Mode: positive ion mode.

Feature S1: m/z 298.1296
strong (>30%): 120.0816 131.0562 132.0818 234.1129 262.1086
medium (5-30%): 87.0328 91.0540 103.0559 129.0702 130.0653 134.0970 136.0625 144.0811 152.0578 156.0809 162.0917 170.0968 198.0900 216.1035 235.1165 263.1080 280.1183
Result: C14H20NO6+; most likely C14H19NO6 as [M+H]+. No structure assigned. Likely class: Carboxylic acids and derivatives. It comes off at 37 s.
Candidates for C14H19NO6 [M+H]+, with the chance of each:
28% O=C(O)C(Cc1ccccc1)NCC1(O)OCC(O)C1O
5% O=CC(NC(Cc1ccccc1)C(=O)O)C(O)C(O)CO (in silico)
3% O=C(O)C(Cc1ccccc1)N=CC(O)C(O)C(O)CO (in silico)
64% not listed
Annotated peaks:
m/z 91.0540 C7H7+
m/z 103.0559 C8H7+
m/z 120.0816 C8H10N+
m/z 129.0702 C10H9+
m/z 130.0653 C9H8N+
m/z 132.0818 C9H10N+
m/z 134.0970 C9H12N+
m/z 144.0811 C10H10N+
m/z 156.0809 C11H10N+
m/z 162.0917 C10H12NO+
m/z 170.0968 C12H12N+
m/z 198.0900 C10H14O4+•
m/z 216.1035 C13H14NO2+ (loss of CH6O4)
m/z 234.1129 C13H16NO3+ (loss of CH2O2 + H2O)
m/z 262.1086 C14H16NO4+ (loss of 2 H2O)
m/z 280.1183 C14H18NO5+ (loss of H2O)

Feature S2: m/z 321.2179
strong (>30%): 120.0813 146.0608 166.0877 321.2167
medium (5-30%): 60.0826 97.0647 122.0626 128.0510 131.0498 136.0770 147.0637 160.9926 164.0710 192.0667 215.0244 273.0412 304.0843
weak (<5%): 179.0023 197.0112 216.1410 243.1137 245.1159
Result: Best ion formula, uncertain: C18H29N2O3+. It comes off at 192 s.
Candidates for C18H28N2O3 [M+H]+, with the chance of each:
6% 2-(octylcarbamoylamino)-3-phenylpropanoic acid, CCCCCCCCNC(=O)NC(Cc1ccccc1)C(=O)O
4% NCCCCCCCCC(=O)NC(Cc1ccccc1)C(=O)O (in silico)
90% not listed
Annotated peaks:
m/z 97.0647 C6H9O+
m/z 120.0813 C8H10N+
m/z 128.0510 C9H6N+
m/z 131.0498 C9H7O+
m/z 136.0770 C8H10NO+
m/z 146.0608 C9H8NO+
m/z 164.0710 C9H10NO2+
m/z 166.0877 C9H12NO2+
m/z 192.0667 C10H10NO3+
m/z 216.1410 C14H18NO+
m/z 321.2167 C18H29N2O3+ (precursor)

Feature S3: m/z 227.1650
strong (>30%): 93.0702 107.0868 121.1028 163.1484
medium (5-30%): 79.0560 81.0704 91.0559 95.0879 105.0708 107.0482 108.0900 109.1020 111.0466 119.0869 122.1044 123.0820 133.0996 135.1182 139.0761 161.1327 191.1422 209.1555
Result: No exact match. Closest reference: gamma-Dodecalactone, CCCCCCCCC1CCC(=O)O1 ([M+H]+ 199.1693), shifted by +27.9949 (+CO). Ion C13H23O3+, neutral C13H22O3. The link is tentative. It comes off at 197 s.
Annotated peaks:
m/z 81.0704 C6H9+
m/z 93.0702 C7H9+
m/z 105.0708 C8H9+
m/z 107.0868 C8H11+
m/z 109.1020 C8H13+
m/z 121.1028 C9H13+
m/z 123.0820 C8H11O+
m/z 135.1182 C10H15+ (loss of C3H8O3)
m/z 139.0761 C8H11O2+ (loss of C5H12O)
m/z 163.1484 C12H19+ (loss of CH2O2 + H2O)

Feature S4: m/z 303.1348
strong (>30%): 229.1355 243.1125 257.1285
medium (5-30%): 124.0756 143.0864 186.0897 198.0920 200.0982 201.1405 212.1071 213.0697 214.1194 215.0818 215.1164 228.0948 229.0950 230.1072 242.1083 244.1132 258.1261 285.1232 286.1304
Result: C16H19N2O4+; most likely C16H18N2O4 as [M+H]+. No structure assigned. It comes off at 237 s.
Candidates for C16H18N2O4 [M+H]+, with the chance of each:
14% C=CC1=C(C)C(=O)NC1=CC1=C(C)C(CCC(=O)O)C(=O)N1
13% C=CC1=C(C)C(=CC2=C(C)C(CCC(=O)O)C(=O)N2)NC1=O
73% not listed
Annotated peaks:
m/z 124.0756 C7H10NO+
m/z 143.0864 C11H11+
m/z 198.0920 C13H12NO+
m/z 201.1405 C13H17N2+
m/z 212.1071 C14H14NO+ (loss of C2H5NO3)
m/z 215.0818 C12H11N2O2+ (loss of C4H8O2)
m/z 229.1355 C14H17N2O+ (loss of C2H2O3)
m/z 257.1285 C15H17N2O2+ (loss of CH2O2)
m/z 285.1232 C16H17N2O3+ (loss of H2O)

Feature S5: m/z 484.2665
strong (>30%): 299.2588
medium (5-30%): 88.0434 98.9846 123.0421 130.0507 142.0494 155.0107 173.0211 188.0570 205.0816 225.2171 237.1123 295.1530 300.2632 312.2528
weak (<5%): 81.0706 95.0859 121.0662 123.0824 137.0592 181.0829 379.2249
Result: Composition C21H43NO9P+; not identified further. Likely class: Glycerophospholipids. It comes off at 365 s.
Annotated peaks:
m/z 81.0706 C6H9+
m/z 95.0859 C7H11+
m/z 98.9846 H4O4P+
m/z 130.0507 C5H8NO3+
m/z 155.0107 C3H8O5P+
m/z 173.0211 C3H10O6P+
m/z 188.0570 C7H10NO5+
m/z 237.1123 C13H17O4+
m/z 299.2588 C18H35O3+
m/z 379.2249 C18H36O6P+

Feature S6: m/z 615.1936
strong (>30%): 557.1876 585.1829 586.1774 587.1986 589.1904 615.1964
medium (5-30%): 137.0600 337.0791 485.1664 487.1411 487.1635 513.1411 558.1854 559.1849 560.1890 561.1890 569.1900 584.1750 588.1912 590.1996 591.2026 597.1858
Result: Formula only (level 4): C30H24F2N8O5, [M+H]+. It comes off at 371 s.
Annotated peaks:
m/z 557.1876 C28H23F2N8O3+ (loss of C2H2O2)
m/z 558.1854 C29H24F2N6O4+•
m/z 561.1890 C29H25F2N5O5+•
m/z 569.1900 C29H23F2N8O3+ (loss of CH2O2)
m/z 584.1750 C29H22F2N8O4+•
m/z 585.1829 C29H23F2N8O4+ (loss of CH2O)
m/z 587.1986 C29H25F2N8O4+ (loss of CO)
m/z 589.1904 C29H25F2N7O5+•
m/z 597.1858 C30H23F2N8O4+ (loss of H2O)
m/z 615.1964 C30H25F2N8O5+ (precursor)

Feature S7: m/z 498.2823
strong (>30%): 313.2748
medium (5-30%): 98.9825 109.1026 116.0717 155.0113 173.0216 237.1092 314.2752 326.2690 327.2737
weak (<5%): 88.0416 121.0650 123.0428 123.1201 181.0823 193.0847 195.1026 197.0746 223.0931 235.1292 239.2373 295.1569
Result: Composition C22H45NO9P+; not identified further. It comes off at 382 s.
Annotated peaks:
m/z 109.1026 C8H13+
m/z 116.0717 C5H10NO2+
m/z 121.0650 C8H9O+
m/z 155.0113 C3H8O5P+
m/z 173.0216 C3H10O6P+
m/z 239.2373 C16H31O+
m/z 313.2748 C19H37O3+
m/z 326.2690 C19H36NO3+

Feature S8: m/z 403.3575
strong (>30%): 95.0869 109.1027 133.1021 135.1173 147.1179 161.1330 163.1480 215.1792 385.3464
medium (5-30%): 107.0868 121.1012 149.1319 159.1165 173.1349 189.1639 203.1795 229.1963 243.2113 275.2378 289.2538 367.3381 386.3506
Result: Composition C27H47O2+; not identified further. Likely class: Steroids and steroid derivatives. It comes off at 430 s.
Candidates, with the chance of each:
6% CC(CO)CCCC(C)C1CCC2C3CCC4CC(O)CCC4(C)C3CC(O)C12C as [M+H-H2O]+ (in silico)
4% 26-hydroxycholesterol, CC(CO)CCCC(C)C1CCC2C3CC=C4CC(O)CCC4(C)C3CCC12C as [M+H]+
4% CC(CO)CCCC(C)C1CCC2C3CC(O)C4CC(O)CCC4(C)C3CCC12C as [M+H-H2O]+
86% not listed
Annotated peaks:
m/z 95.0869 C7H11+
m/z 107.0868 C8H11+
m/z 109.1027 C8H13+
m/z 121.1012 C9H13+
m/z 133.1021 C10H13+
m/z 135.1173 C10H15+
m/z 147.1179 C11H15+
m/z 161.1330 C12H17+
m/z 189.1639 C14H21+
m/z 203.1795 C15H23+
m/z 229.1963 C17H25+
m/z 243.2113 C18H27+
m/z 275.2378 C19H31O+
m/z 289.2538 C20H33O+
m/z 367.3381 C27H43+ (loss of 2 H2O)
m/z 385.3464 C27H45O+ (loss of H2O)

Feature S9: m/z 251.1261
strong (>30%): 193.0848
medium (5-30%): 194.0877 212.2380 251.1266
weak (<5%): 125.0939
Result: Composition C12H20NaO4+; not identified further. It comes off at 648 s.
Annotated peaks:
m/z 193.0848 C9H14NaO3+ (loss of C3H6O)
m/z 251.1266 C12H20NaO4+ (precursor)

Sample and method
Source: Ceratotherium simum simum
MS platform: maXis
Study design: Untargeted metabolomics of fecal extracts from southern white rhinoceros sampled as numbered animals and wells.
Method: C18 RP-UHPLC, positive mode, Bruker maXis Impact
Extract: methanol
Material: feces
Study: SD Zoo - TheWilds - Maxis
Tags: Rhino, fecal
